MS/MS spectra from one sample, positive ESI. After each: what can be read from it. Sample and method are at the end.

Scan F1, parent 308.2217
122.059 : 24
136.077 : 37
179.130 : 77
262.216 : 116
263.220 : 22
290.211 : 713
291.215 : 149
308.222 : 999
C18H30NO3+; most likely C18H29NO3 as [M+H]+. No structure assigned. Estimated probability 0.98. Retention 4.0 min.
Assigned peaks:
179.130 = C11H17NO+•
262.216 = C17H28NO+ (CH2O2 lost)
290.211 = C18H28NO2+ (H2O lost)
308.222 = C18H30NO3+ precursor
Candidates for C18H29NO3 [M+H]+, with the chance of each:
1-hydroxy-12-(5-hydroxy-6-methylpyridin-2-yl)dodecan-6-one, Cc1nc(CCCCCCC(=O)CCCCCO)ccc1O: 6%
12-(4-hydroxyanilino)dodecanoic acid, O=C(O)CCCCCCCCCCCNc1ccc(O)cc1: 4%
O=C(O)CC1(CN2CC3(CCCCC3)CC2=O)CCCCC1: 3%
none of these: 87%

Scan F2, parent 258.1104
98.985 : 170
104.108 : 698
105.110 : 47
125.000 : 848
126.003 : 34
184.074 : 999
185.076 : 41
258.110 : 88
Neutral formula C8H20NO6P ([M+H]+); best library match Glycero-3-phosphocholine, SMILES C[N+](C)(C)CCOP(=O)([O-])OCC(O)CO. Class: Glycerophospholipids. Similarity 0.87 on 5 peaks. Retention 0.3 min.
Assigned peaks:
98.985 = H4O4P+ (C8H17NO2 lost)
104.108 = C5H14NO+ choline
125.000 = C2H6O4P+ (C6H15NO2 lost)
258.110 = C8H21NO6P+ precursor

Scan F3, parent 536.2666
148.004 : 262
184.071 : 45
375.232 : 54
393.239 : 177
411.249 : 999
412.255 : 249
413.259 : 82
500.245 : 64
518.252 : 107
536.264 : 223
[M+Na]+ of C26H43NO7S; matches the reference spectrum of CC(CCC(=O)NCCS(=O)(=O)O)C1CCC2C3C(O)CC4CC(=O)CCC4(C)C3CC(O)C12C. Retention 4.1 min.
Assigned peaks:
375.232 = C21H36NaO2S+ (C5H7NO5 lost)
411.249 = C24H36NaO4+ (C2H7NO3S lost)
536.264 = C26H43NNaO7S+ precursor

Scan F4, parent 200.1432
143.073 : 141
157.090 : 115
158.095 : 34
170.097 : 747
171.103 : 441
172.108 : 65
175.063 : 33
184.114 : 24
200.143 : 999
C14H18N+; most likely C14H17N as [M+H]+. No structure assigned. Class: Quinolines and derivatives. Estimated probability 0.98. Retention 3.4 min.
Assigned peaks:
143.073 = C10H9N+•
170.097 = C12H12N+ (C2H6 lost)
171.103 = C12H13N+•
200.143 = C14H18N+ precursor

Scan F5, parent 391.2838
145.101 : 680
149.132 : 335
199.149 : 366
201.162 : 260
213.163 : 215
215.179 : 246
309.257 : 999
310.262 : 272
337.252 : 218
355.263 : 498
[M+H]+, C24H38O4, CC(CCC(=O)O)C1CCC2C3CCC4CC(O)CCC4(C)C3CC(=O)C12C, 12-Ketolithocholic acid [level 2] No standard was run, so an isomer is possible. Compound class: Lipids and lipid-like molecules > Steroids and steroid derivatives. Retention 5.3 min.
Assigned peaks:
145.101 = C11H13+
149.132 = C11H17+
199.149 = C15H19+ (C9H20O4 lost)
213.163 = C16H21+ (C8H18O4 lost)
215.179 = C16H23+ (C8H16O4 lost)
309.257 = C23H33+ (CH6O4 lost)
337.252 = C24H33O+ (3 H2O lost)
355.263 = C24H35O2+ (2 H2O lost)

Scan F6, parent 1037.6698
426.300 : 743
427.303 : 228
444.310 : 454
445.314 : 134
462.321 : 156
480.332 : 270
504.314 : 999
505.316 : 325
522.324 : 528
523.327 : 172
Not annotated. Retention 4.8 min.

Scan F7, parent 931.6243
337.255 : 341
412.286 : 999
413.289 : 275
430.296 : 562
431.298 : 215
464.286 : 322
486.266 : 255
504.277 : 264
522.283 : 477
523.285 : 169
The ion is C52H87N2O12+. Class: Steroids and steroid derivatives. Estimated probability 1.00. Retention 4.5 min.
Assigned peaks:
412.286 = C26H38NO3+
430.296 = C26H40NO4+
464.286 = C22H42NO9+
504.277 = C34H36N2O2+•
522.283 = C28H42O9+•
Candidates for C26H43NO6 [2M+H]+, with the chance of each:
glycocholic acid, CC(CCC(=O)NCC(=O)O)C1CCC2C3C(O)CC4CC(O)CCC4(C)C3CC(O)C12C: 30%
CC(CCC(=O)NCC(=O)O)C1CCC2C3(O)CCC4CC(O)CCC4(C)C3CC(O)C12C: 10%
glycohyocholic acid, CC(CCC(=O)NCC(=O)O)C1CCC2C3C(O)C(O)C4CC(O)CCC4(C)C3CCC12C: 4%
none of these: 56%

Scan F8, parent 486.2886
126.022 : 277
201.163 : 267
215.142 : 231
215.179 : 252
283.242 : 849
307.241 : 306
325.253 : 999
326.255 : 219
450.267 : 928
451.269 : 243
C25H43NO6S, [M+H]+, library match (level 2). SMILES CC(CC(=O)NCCS(=O)(=O)O)C1CCC2C3C(O)CC4CC(O)CCC4(C)C3CCC12C. Retention 4.3 min.
Assigned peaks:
126.022 = C2H8NO3S+
201.163 = C15H21+
215.179 = C16H23+
283.242 = C21H31+
325.253 = C23H33O+ (C2H11NO5S lost)
450.267 = C25H40NO4S+ (2 H2O lost)

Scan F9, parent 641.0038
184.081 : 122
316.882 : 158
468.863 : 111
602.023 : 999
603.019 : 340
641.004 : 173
Unassigned. Retention 2.2 min.

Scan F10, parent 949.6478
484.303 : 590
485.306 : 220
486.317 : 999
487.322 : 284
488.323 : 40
The ion is C54H90N2NaO10+. Class: Steroids and steroid derivatives. Estimated probability 1.00. Retention 5.5 min.
Assigned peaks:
484.303 = C27H43NNaO5+

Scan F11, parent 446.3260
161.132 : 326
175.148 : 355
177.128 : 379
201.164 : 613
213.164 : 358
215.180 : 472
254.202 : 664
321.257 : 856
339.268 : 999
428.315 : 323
The ion is C27H44NO4+. Class: Steroids and steroid derivatives. May be an in-source fragment. Estimated probability 1.00. Retention 5.3 min.
Assigned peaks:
161.132 = C12H17+
175.148 = C13H19+
177.128 = C12H17O+
201.164 = C15H21+
213.164 = C16H21+
215.180 = C16H23+
254.202 = C19H26+•
321.257 = C24H33+ (C3H11NO4 lost)
339.268 = C24H35O+ (C3H9NO3 lost)
428.315 = C27H42NO3+ (H2O lost)

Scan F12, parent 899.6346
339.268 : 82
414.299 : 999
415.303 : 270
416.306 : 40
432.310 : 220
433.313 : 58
The ion is C52H87N2O10+. Class: Steroids and steroid derivatives. Estimated probability 1.00. Retention 5.0 min.
Assigned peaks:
339.268 = C24H35O+
414.299 = C26H40NO3+
432.310 = C26H42NO4+

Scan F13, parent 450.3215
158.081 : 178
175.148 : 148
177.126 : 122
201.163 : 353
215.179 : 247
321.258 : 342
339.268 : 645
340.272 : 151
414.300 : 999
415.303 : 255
The ion is C26H44NO5+. Class: Steroids and steroid derivatives. Estimated probability 1.00. Retention 4.9 min.
Assigned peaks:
158.081 = C7H12NO3+
175.148 = C13H19+
201.163 = C15H21+
215.179 = C16H23+
321.258 = C24H33+ (C2H11NO5 lost)
339.268 = C24H35O+ (C2H9NO4 lost)
414.300 = C26H40NO3+ (2 H2O lost)

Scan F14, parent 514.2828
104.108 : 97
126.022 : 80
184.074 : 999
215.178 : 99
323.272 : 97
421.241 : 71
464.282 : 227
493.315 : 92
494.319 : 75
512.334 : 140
Not annotated. Retention 4.7 min.

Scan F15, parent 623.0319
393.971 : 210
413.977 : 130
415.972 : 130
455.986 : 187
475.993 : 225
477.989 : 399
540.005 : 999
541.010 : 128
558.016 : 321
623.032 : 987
Unassigned. Retention 4.3 min.

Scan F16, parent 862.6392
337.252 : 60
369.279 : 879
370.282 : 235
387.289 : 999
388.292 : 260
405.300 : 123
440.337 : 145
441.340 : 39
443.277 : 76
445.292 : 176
The ion is C50H88NO10+. This ion alone may not settle the call. Estimated probability 0.96. Retention 5.6 min.
Assigned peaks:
337.252 = C24H33O+
369.279 = C25H37O2+
387.289 = C25H39O3+
405.300 = C25H41O4+
440.337 = C25H46NO5+

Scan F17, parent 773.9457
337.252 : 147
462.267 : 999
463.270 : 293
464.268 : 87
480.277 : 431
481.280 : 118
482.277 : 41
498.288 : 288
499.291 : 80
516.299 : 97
No annotation. Retention 4.2 min.

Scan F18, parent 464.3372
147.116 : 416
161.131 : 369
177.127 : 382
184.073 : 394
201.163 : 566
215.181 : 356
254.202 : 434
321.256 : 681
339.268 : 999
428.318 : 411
Level 2: Alanine conjugated chenodeoxycholic acid | C27H45NO5 | [M+H]+ | CC(NC(=O)CCC(C)C1CCC2C3C(O)CC4CC(O)CCC4(C)C3CCC12C)C(=O)O The spectrum does not separate it from CC(CCC(=O)N(C)CC(=O)O)C1CCC2C3C(O)CC4CC(O)CCC4(C)C3CCC12C. Retention 5.4 min.
Assigned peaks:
147.116 = C11H15+
177.127 = C12H17O+
201.163 = C15H21+
339.268 = C24H35O+ (C3H11NO4 lost)

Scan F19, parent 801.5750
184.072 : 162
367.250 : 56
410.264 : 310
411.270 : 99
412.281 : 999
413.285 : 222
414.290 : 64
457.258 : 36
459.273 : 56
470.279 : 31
The ion is C48H78N2NaO6+. This ion alone may not settle the call. Estimated probability 0.94. Retention 4.9 min.
Assigned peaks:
412.281 = C24H39NNaO3+

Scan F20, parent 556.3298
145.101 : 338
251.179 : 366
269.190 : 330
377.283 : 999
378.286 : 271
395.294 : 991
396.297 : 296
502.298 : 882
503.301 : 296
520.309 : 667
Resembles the [M+H]+ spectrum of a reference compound (CC(CCC(=O)NCCS(=O)(=O)O)C1CCC2C3C(O)CC4CC(=O)CCC4(C)C3CC(O)C12C, m/z 514.2833); the precursor differs by +C3H6. Formula C29H49NO7S, [M+H]+. The formula is firmer than the structure. Retention 4.5 min.
Assigned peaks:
145.101 = C11H13+
251.179 = C19H23+
269.190 = C19H25O+
377.283 = C27H37O+ (C2H13NO6S lost)
395.294 = C27H39O2+ (C2H11NO5S lost)
502.298 = C29H44NO4S+ (3 H2O lost)
520.309 = C29H46NO5S+ (2 H2O lost)

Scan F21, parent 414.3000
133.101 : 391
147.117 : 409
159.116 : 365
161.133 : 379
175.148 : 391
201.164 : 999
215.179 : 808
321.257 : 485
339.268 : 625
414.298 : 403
The ion is C26H40NO3+. May be an in-source fragment. Estimated probability 1.00. Retention 5.0 min.
Assigned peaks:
133.101 = C10H13+
147.117 = C11H15+
159.116 = C12H15+
161.133 = C12H17+
175.148 = C13H19+
201.164 = C15H21+
215.179 = C16H23+ (C10H17NO3 lost)
321.257 = C24H33+ (C2H7NO3 lost)
339.268 = C24H35O+ (C2H5NO2 lost)
414.298 = C26H40NO3+ precursor

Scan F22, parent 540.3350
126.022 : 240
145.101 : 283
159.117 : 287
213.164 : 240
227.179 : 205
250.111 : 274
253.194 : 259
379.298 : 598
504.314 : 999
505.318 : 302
The ion is C29H50NO6S+. Class: Steroids and steroid derivatives. Estimated probability 0.99. Retention 4.7 min.
Assigned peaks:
126.022 = C2H8NO3S+
145.101 = C11H13+
159.117 = C12H15+
213.164 = C16H21+
227.179 = C17H23+
250.111 = C10H20NO4S+
253.194 = C19H25+
379.298 = C27H39O+ (C2H11NO5S lost)
504.314 = C29H46NO4S+ (2 H2O lost)

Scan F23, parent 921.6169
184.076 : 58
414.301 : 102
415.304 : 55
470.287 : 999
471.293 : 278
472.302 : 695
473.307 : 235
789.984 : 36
The ion is C52H86N2NaO10+. Class: Steroids and steroid derivatives. Estimated probability 0.99. Retention 5.0 min.
Assigned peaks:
414.301 = C26H40NO3+
470.287 = C26H41NNaO5+
472.302 = C26H43NNaO5+

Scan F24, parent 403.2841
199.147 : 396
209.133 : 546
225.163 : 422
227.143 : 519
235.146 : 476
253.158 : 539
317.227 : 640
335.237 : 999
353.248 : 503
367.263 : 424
Level 3: related to the [M+H-H2O]+ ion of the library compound, CC(C=CC(=O)O)C1CCC2C3C(O)C(O)C4CC(O)CCC4(C)C3CCC12C, with +CH2 (+14.0157 Da). That gives C25H39O4+. The link is tentative. Retention 5.2 min.
Assigned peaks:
199.147 = C15H19+
209.133 = C16H17+ (C9H22O4 lost)
225.163 = C17H21+ (C8H18O4 lost)
227.143 = C16H19O+ (C9H20O3 lost)
317.227 = C24H29+ (CH10O4 lost)
335.237 = C24H31O+ (CH8O3 lost)
353.248 = C24H33O2+ (CH6O2 lost)
367.263 = C25H35O2+ (2 H2O lost)

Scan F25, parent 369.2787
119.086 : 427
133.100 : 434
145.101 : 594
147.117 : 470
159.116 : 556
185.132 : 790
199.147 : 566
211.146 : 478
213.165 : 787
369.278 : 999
The ion is C25H37O2+. Class: Steroids and steroid derivatives. May be an in-source fragment. Estimated probability 1.00. Retention 5.6 min.
Assigned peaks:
119.086 = C9H11+
133.100 = C10H13+
145.101 = C11H13+
147.117 = C11H15+
159.116 = C12H15+
185.132 = C14H17+ (C11H20O2 lost)
369.278 = C25H37O2+ precursor

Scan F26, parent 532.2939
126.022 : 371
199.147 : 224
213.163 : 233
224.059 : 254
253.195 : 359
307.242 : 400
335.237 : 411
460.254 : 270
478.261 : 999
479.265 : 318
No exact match. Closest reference: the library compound, CC(CCC(O)C(C)C(=O)NCCS(=O)(=O)O)C1CCC2C3C(O)CC4CC(O)CCC4(C)C3CC(O)C12C ([M+H]+ 574.3408), shifted by -42.0470 (-C3H6). Formula C26H45NO8S, [M+H]+. The formula is firmer than the structure. Retention 3.9 min.
Assigned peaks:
126.022 = C2H8NO3S+
199.147 = C15H19+
213.163 = C16H21+
253.195 = C19H25+
307.242 = C23H31+
335.237 = C24H31O+ (C2H15NO7S lost)
478.261 = C26H40NO5S+ (3 H2O lost)

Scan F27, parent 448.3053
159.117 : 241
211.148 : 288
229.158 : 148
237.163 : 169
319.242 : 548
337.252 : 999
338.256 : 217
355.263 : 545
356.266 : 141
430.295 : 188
The ion is C26H42NO5+. Estimated probability 1.00. Retention 4.7 min.
Assigned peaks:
159.117 = C12H15+
211.148 = C16H19+
229.158 = C16H21O+
237.163 = C18H21+
319.242 = C24H31+ (C2H11NO5 lost)
337.252 = C24H33O+ (C2H9NO4 lost)
355.263 = C24H35O2+ (C2H7NO3 lost)
430.295 = C26H40NO4+ (H2O lost)

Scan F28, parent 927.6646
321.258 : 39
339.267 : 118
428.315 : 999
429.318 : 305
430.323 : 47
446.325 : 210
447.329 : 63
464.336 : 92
The ion is C54H91N2O10+. Class: Steroids and steroid derivatives. Estimated probability 0.99. Retention 5.4 min.
Assigned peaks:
339.267 = C24H35O+
428.315 = C27H42NO3+
446.325 = C27H44NO4+
464.336 = C27H46NO5+
Candidates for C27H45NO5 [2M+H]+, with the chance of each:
COC(=O)CNC(=O)CCC(C)C1CCC2C3C(O)CC4CC(O)CCC4(C)C3CCC12C: 13%
Sarcoursodeoxycholic acid, CC(CCC(=O)N(C)CC(=O)O)C1CCC2C3C(O)CC4CC(O)CCC4(C)C3CCC12C: 10%
Ala-HDCA, CC(NC(=O)CCC(C)C1CCC2C3CC(O)C4CC(O)CCC4(C)C3CCC12C)C(=O)O (in silico): 7%
Alanine conjugated chenodeoxycholic acid, CC(NC(=O)CCC(C)C1CCC2C3C(O)CC4CC(O)CCC4(C)C3CCC12C)C(=O)O: 5%
none of these: 65%

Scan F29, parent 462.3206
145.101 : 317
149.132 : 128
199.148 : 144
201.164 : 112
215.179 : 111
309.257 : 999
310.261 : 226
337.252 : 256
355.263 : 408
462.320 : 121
The ion is C27H44NO5+. Class: Steroids and steroid derivatives. Estimated probability 1.00. Retention 5.1 min.
Assigned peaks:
145.101 = C11H13+
149.132 = C11H17+
199.148 = C15H19+
201.164 = C15H21+
215.179 = C16H23+
309.257 = C23H33+ (C4H11NO5 lost)
337.252 = C24H33O+ (C3H11NO4 lost)
355.263 = C24H35O2+ (C3H9NO3 lost)
462.320 = C27H44NO5+ precursor

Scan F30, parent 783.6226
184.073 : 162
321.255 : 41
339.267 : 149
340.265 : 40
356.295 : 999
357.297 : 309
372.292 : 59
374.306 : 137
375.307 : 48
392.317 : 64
The ion is C48H83N2O6+. Class: Steroids and steroid derivatives. Estimated probability 0.94. Retention 5.1 min.
Assigned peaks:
356.295 = C24H38NO+
374.306 = C24H40NO2+
Candidates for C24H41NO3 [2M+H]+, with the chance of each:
CC(CCC(N)=O)C1CCC2C3C(O)CC4CC(O)CCC4(C)C3CCC12C: 21%
CC(CCC(N)=O)C1CCC2C3CC(O)C4CC(O)CCC4(C)C3CCC12C (in silico): 16%
none of these: 63%

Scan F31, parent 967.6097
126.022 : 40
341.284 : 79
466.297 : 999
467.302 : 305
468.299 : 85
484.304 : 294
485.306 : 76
The ion is C52H91N2O10S2+. Class: Steroids and steroid derivatives. Estimated probability 0.95. Retention 5.1 min.
Assigned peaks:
126.022 = C2H8NO3S+
341.284 = C24H37O+
466.297 = C26H44NO4S+
468.299 = C22H46NO7S+
484.304 = C33H42NS+

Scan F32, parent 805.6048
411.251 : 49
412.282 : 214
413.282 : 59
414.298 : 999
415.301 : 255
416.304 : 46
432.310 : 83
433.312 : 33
The ion is C48H82N2NaO6+. This ion alone may not settle the call. Estimated probability 0.92. Retention 5.1 min.
Assigned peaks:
411.251 = C24H36NaO4+
412.282 = C24H39NNaO3+
413.282 = C28H38NaO+
414.298 = C24H41NNaO3+
432.310 = C26H42NO4+

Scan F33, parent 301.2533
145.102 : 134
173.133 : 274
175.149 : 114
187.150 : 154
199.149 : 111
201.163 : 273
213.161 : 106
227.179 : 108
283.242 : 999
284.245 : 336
The ion is C21H33O+. Estimated probability 0.98. Retention 5.5 min.
Assigned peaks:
173.133 = C13H17+ (C8H16O lost)
175.149 = C13H19+ (C8H14O lost)
201.163 = C15H21+ (C6H12O lost)
227.179 = C17H23+ (C4H10O lost)
283.242 = C21H31+ (H2O lost)

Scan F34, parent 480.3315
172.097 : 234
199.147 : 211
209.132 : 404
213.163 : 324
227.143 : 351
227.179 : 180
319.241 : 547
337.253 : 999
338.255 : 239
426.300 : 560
[M+H]+, C27H45NO6, OC(=O)C(C)NC(=O)CCC(C)C1CCC2C3C(O)CC4CC(O)CCC4(C)C3CC(O)C12C, Ala-CA [level 2]. Retention 4.8 min.
Assigned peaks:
172.097 = C8H14NO3+
199.147 = C15H19+
209.132 = C16H17+
213.163 = C16H21+
227.143 = C16H19O+
227.179 = C17H23+
319.241 = C24H31+ (C3H15NO6 lost)
337.253 = C24H33O+ (C3H13NO5 lost)
426.300 = C27H40NO3+ (3 H2O lost)

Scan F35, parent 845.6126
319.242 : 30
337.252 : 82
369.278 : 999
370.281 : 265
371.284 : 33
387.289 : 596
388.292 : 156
The ion is C50H85O10+. Class: Steroids and steroid derivatives. Estimated probability 0.99. Retention 5.5 min.
Assigned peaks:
337.252 = C24H33O+
369.278 = C25H37O2+
387.289 = C25H39O3+
Candidates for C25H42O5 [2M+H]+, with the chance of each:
Cholic Acid, Methyl Ester, COC(=O)CCC(C)C1CCC2C3C(O)CC4CC(O)CCC4(C)C3CC(O)C12C: 20%
COC(=O)CCC(C)C1CCC2C3C(O)CC4(O)CC(O)CCC4(C)C3CCC12C: 4%
none of these: 76%

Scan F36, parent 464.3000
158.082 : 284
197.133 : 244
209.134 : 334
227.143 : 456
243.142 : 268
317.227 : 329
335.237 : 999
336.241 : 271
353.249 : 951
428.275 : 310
C26H42NO6+; most likely C26H41NO6 as [M+H]+. No structure assigned. Estimated probability 0.93. Retention 4.3 min.
Assigned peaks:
158.082 = C7H12NO3+
197.133 = C15H17+
227.143 = C16H19O+
317.227 = C24H29+ (C2H13NO6 lost)
335.237 = C24H31O+ (C2H11NO5 lost)
353.249 = C24H33O2+ (C2H9NO4 lost)
Candidates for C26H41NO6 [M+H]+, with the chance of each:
7-oxo-glycodeoxycholate, CC(CCC(=O)NCC(=O)O)C1CCC2C3C(=O)CC4CC(O)CCC4(C)C3CC(O)C12C: 50%
none of these: 50%

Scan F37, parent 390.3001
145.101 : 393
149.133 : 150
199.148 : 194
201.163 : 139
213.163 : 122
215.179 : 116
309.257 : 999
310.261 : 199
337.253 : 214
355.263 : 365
The ion is C24H40NO3+. Class: Steroids and steroid derivatives. Estimated probability 0.98. Retention 4.8 min.
Assigned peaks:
145.101 = C11H13+
149.133 = C11H17+
199.148 = C15H19+ (C9H21NO3 lost)
201.163 = C15H21+ (C9H19NO3 lost)
213.163 = C16H21+ (C8H19NO3 lost)
215.179 = C16H23+ (C8H17NO3 lost)
309.257 = C23H33+ (CH7NO3 lost)
337.253 = C24H33O+ (2 H2O + NH3 lost)
355.263 = C24H35O2+ (H2O + NH3 lost)
Candidates, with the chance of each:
CC(CCC(=O)O)C1CCC2C3=CCC4CCCCC4(C)C3CC(=O)C21C as [M+NH4]+ (in silico): 7%
CC(CCC(=O)O)C1CCC2C3CCC4CC(N)CCC4(C)C3CC(=O)C12C as [M+H]+ (in silico): 3%
none of these: 90%

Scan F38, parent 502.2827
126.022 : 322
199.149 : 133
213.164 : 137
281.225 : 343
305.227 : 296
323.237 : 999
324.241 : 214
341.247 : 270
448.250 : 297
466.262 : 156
C25H44NO7S+; most likely C25H43NO7S as [M+H]+. No structure assigned. Class: Steroids and steroid derivatives. Estimated probability 0.98. Retention 3.9 min.
Assigned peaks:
126.022 = C2H8NO3S+
199.149 = C15H19+
213.164 = C16H21+
305.227 = C23H29+ (C2H15NO7S lost)
323.237 = C23H31O+ (C2H13NO6S lost)
341.247 = C23H33O2+ (C2H11NO5S lost)
466.262 = C25H40NO5S+ (2 H2O lost)
Candidates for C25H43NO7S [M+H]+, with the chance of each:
CC(CC(=O)NCCS(=O)(=O)O)C1CCC2C3C(O)C(O)C4CC(O)CCC4(C)C3CCC12C (in silico): 21%
CC12CCC(O)CC1CC(O)C1C2CC(O)C2(C)C(CCCC(=O)NCCS(=O)(=O)O)CCC12: 5%
CC(CC(=O)NCCS(=O)(=O)O)C1CCC2C3C(O)CC4CC(O)CCC4(C)C3CC(O)C12C: 3%
none of these: 71%

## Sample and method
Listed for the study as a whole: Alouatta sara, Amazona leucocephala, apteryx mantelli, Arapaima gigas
Acquired on: maXis
Method: positive ESI, C18, maXis qTOF
Material: gall bladder
Extract: methanol (100%)
Order: primates
Data set: BileAcid - AnimalExtracts 88 positive
